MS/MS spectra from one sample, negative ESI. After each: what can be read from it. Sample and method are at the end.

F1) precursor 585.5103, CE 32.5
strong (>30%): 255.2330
The ion is C35H69O6-. (p = 0.92). Observed at 2.6 min.
Assigned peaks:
  255.2330 C16H31O2-

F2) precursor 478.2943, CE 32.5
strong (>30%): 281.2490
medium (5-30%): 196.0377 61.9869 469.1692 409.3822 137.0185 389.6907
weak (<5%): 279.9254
Lipid: LPE 18:1 (C23H46NO7P, [M-H]-). Observed at 2.3 min.
Assigned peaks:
  196.0377 C5H11NO5P-
  281.2490 C18H33O2-

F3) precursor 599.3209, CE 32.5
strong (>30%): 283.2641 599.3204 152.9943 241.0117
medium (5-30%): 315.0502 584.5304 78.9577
lysophosphatidylinositol; LPI 18:0; C27H53O12P; [M-H]-. Observed at 2.2 min.
Assigned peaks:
  241.0117 C6H10O8P-
  283.2641 C18H35O2-
  599.3204 precursor

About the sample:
Organism or sample type: Homo sapiens
Mass spectrometer: Thermo Q Exactive Orbitrap
Sample metadata: method: negative ion mode, C18 reversed phase; strain: A375; extract: methanol; material: melanoma cells; chromatography: Reversed phase; Phenomenex Kinetex C18 (30 x 2.1mm,1.7 um)
Data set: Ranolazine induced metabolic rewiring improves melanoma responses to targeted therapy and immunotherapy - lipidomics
